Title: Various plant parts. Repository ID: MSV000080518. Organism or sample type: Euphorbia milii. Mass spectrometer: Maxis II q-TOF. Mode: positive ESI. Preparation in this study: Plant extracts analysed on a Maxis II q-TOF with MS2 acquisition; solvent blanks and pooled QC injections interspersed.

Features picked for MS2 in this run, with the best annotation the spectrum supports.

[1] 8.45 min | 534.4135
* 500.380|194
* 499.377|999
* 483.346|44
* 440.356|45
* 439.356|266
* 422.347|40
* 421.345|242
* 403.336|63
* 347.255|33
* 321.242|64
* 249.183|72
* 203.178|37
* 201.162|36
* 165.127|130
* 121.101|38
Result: Likely formula C32H52O5 ([M+NH4]+, ion C32H56NO5+). (p = 0.90).
Annotated peaks: 165.127: C11H17O+ | 249.183: C16H25O2+ | 321.242: C20H33O3+ | 421.345: C30H45O+ | 439.356: C30H47O2+ | 499.377: C32H51O4+

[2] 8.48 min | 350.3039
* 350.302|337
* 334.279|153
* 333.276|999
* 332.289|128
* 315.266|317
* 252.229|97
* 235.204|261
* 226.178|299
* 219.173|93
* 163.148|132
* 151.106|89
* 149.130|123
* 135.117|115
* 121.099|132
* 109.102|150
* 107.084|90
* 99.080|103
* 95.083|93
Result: Ion formula C22H40NO2+; adduct and structure open. (p = 0.99).
Annotated peaks: 95.083: C7H11+ | 99.080: C6H11O+ | 107.084: C8H11+ | 109.102: C8H13+ | 135.117: C10H15+ | 163.148: C12H19+ | 219.173: C15H23O+ | 226.178: C13H24NO2+ | 235.204: C16H27O+ | 252.229: C16H30NO+ | 315.266: C22H35O+ | 333.276: C22H37O2+ | 350.302: C22H40NO2+ precursor

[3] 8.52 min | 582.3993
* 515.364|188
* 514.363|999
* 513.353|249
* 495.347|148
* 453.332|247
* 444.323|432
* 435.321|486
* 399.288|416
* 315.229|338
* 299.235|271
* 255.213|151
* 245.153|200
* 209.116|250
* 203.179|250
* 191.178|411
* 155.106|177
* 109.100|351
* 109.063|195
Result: No confident match or formula.

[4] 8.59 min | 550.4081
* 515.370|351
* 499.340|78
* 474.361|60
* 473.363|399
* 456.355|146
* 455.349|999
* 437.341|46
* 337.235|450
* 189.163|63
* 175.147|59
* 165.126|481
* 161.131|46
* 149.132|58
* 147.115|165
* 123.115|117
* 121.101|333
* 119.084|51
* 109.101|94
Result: Likely formula C32H52O6 ([M+NH4]+, ion C32H56NO6+). (p = 0.92).
Annotated peaks: 109.101: C8H13+ | 119.084: C9H11+ | 123.115: C9H15+ | 147.115: C11H15+ | 165.126: C11H17O+ | 175.147: C13H19+ | 189.163: C14H21+ | 337.235: C20H33O4+ | 437.341: C30H45O2+ | 455.349: C30H47O3+ | 473.363: C30H49O4+ | 474.361: C29H48NO4+ | 515.370: C32H51O5+

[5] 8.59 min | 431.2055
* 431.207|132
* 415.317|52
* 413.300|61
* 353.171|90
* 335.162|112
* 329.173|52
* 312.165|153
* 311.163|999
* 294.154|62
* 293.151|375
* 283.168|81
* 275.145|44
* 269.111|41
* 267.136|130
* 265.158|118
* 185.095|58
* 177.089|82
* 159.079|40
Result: Ion formula C24H31O7+; adduct and structure open. (p = 0.98).
Annotated peaks: 159.079: C11H11O+ | 185.095: C13H13O+ | 265.158: C19H21O+ | 267.136: C18H19O2+ | 275.145: C13H23O6+ | 283.168: C19H23O2+ | 293.151: C20H21O2+ | 311.163: C20H23O3+ | 329.173: C20H25O4+ | 335.162: C22H23O3+ | 353.171: C22H25O4+ | 431.207: C24H31O7+ precursor

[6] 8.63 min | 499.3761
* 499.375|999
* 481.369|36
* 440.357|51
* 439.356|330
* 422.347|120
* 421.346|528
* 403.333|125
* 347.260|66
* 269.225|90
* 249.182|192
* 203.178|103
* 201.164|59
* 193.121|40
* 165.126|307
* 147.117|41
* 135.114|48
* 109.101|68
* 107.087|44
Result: Ion formula C32H51O4+; adduct and structure open. (p = 0.98).
Annotated peaks: 109.101: C8H13+ | 147.117: C11H15+ | 165.126: C11H17O+ | 193.121: C12H17O2+ | 201.164: C15H21+ | 203.178: C15H23+ | 249.182: C16H25O2+ | 269.225: C20H29+ | 347.260: C22H35O3+ | 403.333: C30H43+ | 421.346: C30H45O+ | 439.356: C30H47O2+ | 481.369: C32H49O3+ | 499.375: C32H51O4+ precursor

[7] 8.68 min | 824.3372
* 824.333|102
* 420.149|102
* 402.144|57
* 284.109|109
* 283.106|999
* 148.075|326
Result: No confident match or formula.

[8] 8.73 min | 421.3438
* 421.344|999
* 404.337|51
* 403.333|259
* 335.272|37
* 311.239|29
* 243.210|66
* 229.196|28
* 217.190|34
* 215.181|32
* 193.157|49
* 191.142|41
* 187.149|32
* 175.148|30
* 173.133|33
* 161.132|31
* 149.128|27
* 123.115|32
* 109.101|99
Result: Ion formula C30H45O+; adduct and structure open. (p = 1.00).
Annotated peaks: 109.101: C8H13+ | 173.133: C13H17+ | 175.148: C13H19+ | 187.149: C14H19+ | 191.142: C13H19O+ | 193.157: C13H21O+ | 215.181: C16H23+ | 229.196: C17H25+ | 243.210: C18H27+ | 311.239: C22H31O+ | 335.272: C25H35+ | 403.333: C30H43+ | 421.344: C30H45O+ precursor

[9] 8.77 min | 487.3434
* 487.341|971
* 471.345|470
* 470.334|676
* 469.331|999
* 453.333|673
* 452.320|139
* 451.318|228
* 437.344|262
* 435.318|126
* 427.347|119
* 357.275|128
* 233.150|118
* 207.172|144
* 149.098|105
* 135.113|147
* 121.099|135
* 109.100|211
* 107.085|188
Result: Ion formula C30H47O5+; adduct and structure open. (p = 0.91).
Annotated peaks: 107.085: C8H11+ | 109.100: C8H13+ | 149.098: C10H13O+ | 207.172: C14H23O+ | 357.275: C24H37O2+ | 451.318: C30H43O3+ | 469.331: C30H45O4+ | 487.341: C30H47O5+ precursor

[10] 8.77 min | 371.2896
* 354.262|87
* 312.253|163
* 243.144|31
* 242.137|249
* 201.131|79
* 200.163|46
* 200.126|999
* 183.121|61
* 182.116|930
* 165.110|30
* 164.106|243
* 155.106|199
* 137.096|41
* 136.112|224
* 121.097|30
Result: Ion formula C20H39N2O4+; adduct and structure open. Likely class: Fatty Acyls. (p = 1.00).
Annotated peaks: 136.112: C9H14N+ | 137.096: C9H13O+ | 155.106: C9H15O2+ | 164.106: C10H14NO+ | 182.116: C10H16NO2+ | 200.126: C10H18NO3+ | 200.163: C11H22NO2+ | 242.137: C12H20NO4+ | 312.253: C18H34NO3+ | 354.262: C20H36NO4+

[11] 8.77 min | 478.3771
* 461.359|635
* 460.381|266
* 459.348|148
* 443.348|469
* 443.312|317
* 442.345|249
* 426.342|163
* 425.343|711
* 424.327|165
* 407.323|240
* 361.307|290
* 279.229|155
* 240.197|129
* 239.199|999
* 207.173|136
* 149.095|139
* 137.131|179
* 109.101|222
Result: No annotation.

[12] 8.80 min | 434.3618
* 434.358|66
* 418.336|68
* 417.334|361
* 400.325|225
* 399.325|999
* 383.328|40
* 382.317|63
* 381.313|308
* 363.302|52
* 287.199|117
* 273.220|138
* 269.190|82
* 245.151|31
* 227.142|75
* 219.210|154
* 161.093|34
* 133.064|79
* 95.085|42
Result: Likely formula C27H44O3 ([M+NH4]+, ion C27H48NO3+). (p = 0.86).
Annotated peaks: 95.085: C7H11+ | 133.064: C9H9O+ | 219.210: C16H27+ | 227.142: C16H19O+ | 273.220: C19H29O+ | 363.302: C27H39+ | 381.313: C27H41O+ | 399.325: C27H43O2+ | 417.334: C27H45O3+ | 434.358: C27H48NO3+ precursor

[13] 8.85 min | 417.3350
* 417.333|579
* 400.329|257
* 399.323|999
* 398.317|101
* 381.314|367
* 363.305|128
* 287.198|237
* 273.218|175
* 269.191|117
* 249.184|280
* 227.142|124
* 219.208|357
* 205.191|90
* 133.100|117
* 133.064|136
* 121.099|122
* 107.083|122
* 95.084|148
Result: Ion formula C27H45O3+; adduct and structure open. (p = 0.99).
Annotated peaks: 95.084: C7H11+ | 107.083: C8H11+ | 133.064: C9H9O+ | 219.208: C16H27+ | 227.142: C16H19O+ | 249.184: C16H25O2+ | 273.218: C19H29O+ | 287.198: C19H27O2+ | 363.305: C27H39+ | 381.314: C27H41O+ | 399.323: C27H43O2+ | 417.333: C27H45O3+ precursor
Chance of each structure for C27H44O3 [M+H]+: 5alpha,8alpha-epidioxycholest-6-en-3beta-ol, CC(C)CCCC(C)C1CCC2C1(C)CCC1C23C=CC2(CC(O)CCC12C)OO3 (0.06) | C=C1CCC(O)(OO)CC1=CC=C1CCCC2(C)C1CCC2C(C)CCCC(C)C (0.05) | DHCEO, CC(C)CCCC(C)C1CCC2C3=CC(=O)C4(O)CC(O)CCC4(C)C3CCC21C (0.04) | Calcitriol, C=C1C(=CC=C2CCCC3(C)C2CCC3C(C)CCCC(C)(C)O)CC(O)CC1O (0.04) | CC(C)CCCC(C)C1CCC2C(=CC3OOCC4=C3CC(O)CC4)CCCC21C (0.04) | none of these (0.77)

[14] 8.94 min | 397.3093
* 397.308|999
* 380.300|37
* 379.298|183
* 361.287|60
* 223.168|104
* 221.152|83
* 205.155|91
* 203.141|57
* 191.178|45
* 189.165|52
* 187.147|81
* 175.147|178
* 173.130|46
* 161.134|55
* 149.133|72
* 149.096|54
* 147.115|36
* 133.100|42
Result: Ion formula C27H41O2+; adduct and structure open. (p = 1.00).
Annotated peaks: 147.115: C11H15+ | 149.096: C10H13O+ | 175.147: C13H19+ | 187.147: C14H19+ | 189.165: C14H21+ | 191.178: C14H23+ | 203.141: C14H19O+ | 221.152: C14H21O2+ | 223.168: C14H23O2+ | 361.287: C27H37+ | 379.298: C27H39O+ | 397.308: C27H41O2+ precursor

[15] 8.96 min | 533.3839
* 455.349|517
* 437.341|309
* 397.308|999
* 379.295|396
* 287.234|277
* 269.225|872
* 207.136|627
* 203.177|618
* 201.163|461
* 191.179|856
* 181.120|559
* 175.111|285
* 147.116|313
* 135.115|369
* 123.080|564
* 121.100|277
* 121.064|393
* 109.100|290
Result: Ion formula C32H53O6+; adduct and structure open. (p = 0.98).
Annotated peaks: 109.100: C8H13+ | 121.064: C8H9O+ | 123.080: C8H11O+ | 135.115: C10H15+ | 147.116: C11H15+ | 175.111: C12H15O+ | 181.120: C11H17O2+ | 191.179: C14H23+ | 201.163: C15H21+ | 203.177: C15H23+ | 207.136: C13H19O2+ | 269.225: C20H29+ | 287.234: C20H31O+ | 397.308: C27H41O2+ | 437.341: C30H45O2+ | 455.349: C30H47O3+

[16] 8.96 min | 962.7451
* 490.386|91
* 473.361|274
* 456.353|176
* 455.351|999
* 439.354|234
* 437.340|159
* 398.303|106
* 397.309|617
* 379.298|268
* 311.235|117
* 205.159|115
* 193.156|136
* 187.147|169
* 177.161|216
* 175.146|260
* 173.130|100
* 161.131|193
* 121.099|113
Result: Unassigned.

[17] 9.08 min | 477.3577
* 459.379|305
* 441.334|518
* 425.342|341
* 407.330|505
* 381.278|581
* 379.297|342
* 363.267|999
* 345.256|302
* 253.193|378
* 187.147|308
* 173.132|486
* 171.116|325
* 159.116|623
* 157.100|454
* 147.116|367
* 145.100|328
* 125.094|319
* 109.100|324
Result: Likely formula C29H48O5 ([M+H]+, ion C29H49O5+). Likely class: Steroids and steroid derivatives. (p = 0.91).
Annotated peaks: 109.100: C8H13+ | 125.094: C8H13O+ | 145.100: C11H13+ | 147.116: C11H15+ | 157.100: C12H13+ | 159.116: C12H15+ | 171.116: C13H15+ | 173.132: C13H17+ | 187.147: C14H19+ | 253.193: C19H25+ | 345.256: C26H33+ | 363.267: C26H35O+ | 379.297: C27H39O+ | 381.278: C26H37O2+ | 441.334: C29H45O3+

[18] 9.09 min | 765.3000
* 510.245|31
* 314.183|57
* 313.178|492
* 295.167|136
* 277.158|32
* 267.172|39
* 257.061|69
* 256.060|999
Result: Unknown.

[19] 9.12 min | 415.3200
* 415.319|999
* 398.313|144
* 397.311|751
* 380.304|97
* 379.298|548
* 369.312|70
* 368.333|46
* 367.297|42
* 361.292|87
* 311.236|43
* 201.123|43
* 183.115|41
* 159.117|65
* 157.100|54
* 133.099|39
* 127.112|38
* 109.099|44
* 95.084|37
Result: Level 3: related to the [M+H-H2O]+ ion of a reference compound, CC(CCC(=O)O)C1CCC2C3CC(=O)C4CC(O)CCC4(C)C3CCC12C, with +C3H6 (+42.0470 Da). That gives C27H43O3+. The link is tentative.
Annotated peaks: 95.084: C7H11+ | 157.100: C12H13+ | 159.117: C12H15+ | 183.115: C14H15+ | 361.292: C27H37+ | 379.298: C27H39O+ | 397.311: C27H41O2+ | 415.319: C27H43O3+ precursor

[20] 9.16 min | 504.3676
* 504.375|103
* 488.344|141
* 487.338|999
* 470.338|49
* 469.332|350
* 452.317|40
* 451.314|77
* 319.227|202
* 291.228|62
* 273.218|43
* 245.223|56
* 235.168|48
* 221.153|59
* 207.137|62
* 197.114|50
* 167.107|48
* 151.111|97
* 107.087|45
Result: Likely formula C30H46O5 ([M+NH4]+, ion C30H50NO5+). (p = 0.95).
Annotated peaks: 107.087: C8H11+ | 151.111: C10H15O+ | 167.107: C10H15O2+ | 207.137: C13H19O2+ | 221.153: C14H21O2+ | 235.168: C15H23O2+ | 245.223: C18H29+ | 273.218: C19H29O+ | 291.228: C19H31O2+ | 319.227: C20H31O3+ | 452.317: C29H42NO3+ | 469.332: C30H45O4+ | 487.338: C30H47O5+

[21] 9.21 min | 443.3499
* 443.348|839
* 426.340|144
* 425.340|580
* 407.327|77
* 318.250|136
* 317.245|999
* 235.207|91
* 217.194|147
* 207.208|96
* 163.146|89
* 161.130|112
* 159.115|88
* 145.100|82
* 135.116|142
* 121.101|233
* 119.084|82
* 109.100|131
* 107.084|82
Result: Ion formula C29H47O3+; adduct and structure open. (p = 0.99).
Annotated peaks: 107.084: C8H11+ | 109.100: C8H13+ | 119.084: C9H11+ | 135.116: C10H15+ | 145.100: C11H13+ | 159.115: C12H15+ | 163.146: C12H19+ | 207.208: C15H27+ | 217.194: C16H25+ | 235.207: C16H27O+ | 317.245: C21H33O2+ | 407.327: C29H43O+ | 425.340: C29H45O2+ | 443.348: C29H47O3+ precursor

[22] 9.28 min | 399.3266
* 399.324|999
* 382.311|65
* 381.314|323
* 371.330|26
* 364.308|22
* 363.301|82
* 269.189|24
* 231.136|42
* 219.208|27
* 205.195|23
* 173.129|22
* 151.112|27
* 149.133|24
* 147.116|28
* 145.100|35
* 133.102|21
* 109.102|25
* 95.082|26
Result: Ion formula probably C27H43O2+. (p = 0.74).
Annotated peaks: 109.102: C8H13+ | 145.100: C11H13+ | 147.116: C11H15+ | 151.112: C10H15O+ | 205.195: C15H25+ | 231.136: C15H19O2+ | 269.189: C19H25O+ | 363.301: C27H39+ | 371.330: C26H43O+ | 381.314: C27H41O+ | 399.324: C27H43O2+ precursor

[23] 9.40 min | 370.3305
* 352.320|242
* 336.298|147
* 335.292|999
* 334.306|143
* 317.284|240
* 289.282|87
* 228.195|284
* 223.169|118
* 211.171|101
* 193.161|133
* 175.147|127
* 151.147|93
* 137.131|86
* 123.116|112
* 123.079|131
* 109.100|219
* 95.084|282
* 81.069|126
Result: Likely formula C22H43NO3 ([M+H]+, ion C22H44NO3+). (p = 0.83).
Annotated peaks: 81.069: C6H9+ | 95.084: C7H11+ | 109.100: C8H13+ | 123.079: C8H11O+ | 123.116: C9H15+ | 137.131: C10H17+ | 151.147: C11H19+ | 175.147: C13H19+ | 211.171: C13H23O2+ | 228.195: C13H26NO2+ | 317.284: C22H37O+ | 334.306: C22H40NO+ | 335.292: C22H39O2+ | 352.320: C22H42NO2+

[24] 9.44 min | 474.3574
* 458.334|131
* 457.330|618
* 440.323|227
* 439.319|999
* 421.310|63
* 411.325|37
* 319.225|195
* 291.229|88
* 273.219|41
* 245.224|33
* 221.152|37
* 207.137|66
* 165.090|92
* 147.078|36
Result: Likely formula C29H44O4 ([M+NH4]+, ion C29H48NO4+). (p = 0.95).
Annotated peaks: 165.090: C10H13O2+ | 207.137: C13H19O2+ | 273.219: C19H29O+ | 291.229: C19H31O2+ | 319.225: C20H31O3+ | 421.310: C29H41O2+ | 439.319: C29H43O3+ | 457.330: C29H45O4+

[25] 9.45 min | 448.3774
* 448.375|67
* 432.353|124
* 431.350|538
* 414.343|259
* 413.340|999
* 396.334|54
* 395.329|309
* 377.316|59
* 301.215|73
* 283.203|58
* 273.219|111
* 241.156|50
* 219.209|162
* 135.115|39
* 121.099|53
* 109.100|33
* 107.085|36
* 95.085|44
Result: Ion formula C28H50NO3+; adduct and structure open. (p = 1.00).
Annotated peaks: 95.085: C7H11+ | 219.209: C16H27+ | 241.156: C17H21O+ | 273.219: C19H29O+ | 377.316: C28H41+ | 395.329: C28H43O+ | 413.340: C28H45O2+ | 431.350: C28H47O3+ | 448.375: C28H50NO3+ precursor

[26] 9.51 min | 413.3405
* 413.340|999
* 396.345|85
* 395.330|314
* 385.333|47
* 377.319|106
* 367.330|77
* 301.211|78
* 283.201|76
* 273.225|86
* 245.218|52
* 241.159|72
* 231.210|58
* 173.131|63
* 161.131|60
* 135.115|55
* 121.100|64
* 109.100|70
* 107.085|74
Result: Ion formula C28H45O2+; adduct and structure open. (p = 0.95).
Annotated peaks: 107.085: C8H11+ | 109.100: C8H13+ | 173.131: C13H17+ | 231.210: C17H27+ | 241.159: C17H21O+ | 377.319: C28H41+ | 395.330: C28H43O+ | 413.340: C28H45O2+ precursor
Chance of each structure for C28H44O2 [M+H]+: 1alpha-hydroxyvitamin D2, C=C1C(=CC=C2CCCC3(C)C2CCC3C(C)C=CC(C)C(C)C)CC(O)CC1O (0.31) | CC(C)CCCC(C)C1CCC2C3=C(CCC21C)C1(C)CCC2CC1(CC3)C(=O)O2 (0.06) | none of these (0.63)

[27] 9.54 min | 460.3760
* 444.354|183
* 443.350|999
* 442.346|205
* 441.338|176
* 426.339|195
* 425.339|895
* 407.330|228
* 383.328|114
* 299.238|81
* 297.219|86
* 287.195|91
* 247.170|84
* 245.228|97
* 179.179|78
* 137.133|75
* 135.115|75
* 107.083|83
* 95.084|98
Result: Likely formula C29H46O3 ([M+NH4]+, ion C29H50NO3+). (p = 0.92).
Annotated peaks: 95.084: C7H11+ | 135.115: C10H15+ | 137.133: C10H17+ | 179.179: C13H23+ | 245.228: C18H29+ | 247.170: C16H23O2+ | 299.238: C21H31O+ | 383.328: C27H43O+ | 407.330: C29H43O+ | 425.339: C29H45O2+ | 426.339: C28H44NO2+ | 443.350: C29H47O3+

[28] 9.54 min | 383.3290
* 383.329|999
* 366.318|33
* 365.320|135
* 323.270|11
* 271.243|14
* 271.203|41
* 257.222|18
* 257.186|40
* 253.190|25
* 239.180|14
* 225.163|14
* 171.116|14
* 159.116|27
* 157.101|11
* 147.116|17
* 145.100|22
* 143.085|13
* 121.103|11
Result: Ion formula C27H43O+; adduct and structure open. Likely class: Steroids and steroid derivatives. (p = 1.00).
Annotated peaks: 143.085: C11H11+ | 145.100: C11H13+ | 147.116: C11H15+ | 157.101: C12H13+ | 159.116: C12H15+ | 171.116: C13H15+ | 225.163: C17H21+ | 239.180: C18H23+ | 271.203: C19H27O+ | 271.243: C20H31+ | 323.270: C24H35+ | 365.320: C27H41+ | 383.329: C27H43O+ precursor

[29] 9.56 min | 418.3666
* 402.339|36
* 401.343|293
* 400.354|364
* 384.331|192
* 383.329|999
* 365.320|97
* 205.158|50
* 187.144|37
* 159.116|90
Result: Ion formula C27H48NO2+; adduct and structure open. Likely class: Steroids and steroid derivatives. (p = 1.00).
Annotated peaks: 159.116: C12H15+ | 205.158: C14H21O+ | 365.320: C27H41+ | 383.329: C27H43O+ | 400.354: C27H46NO+ | 401.343: C27H45O2+
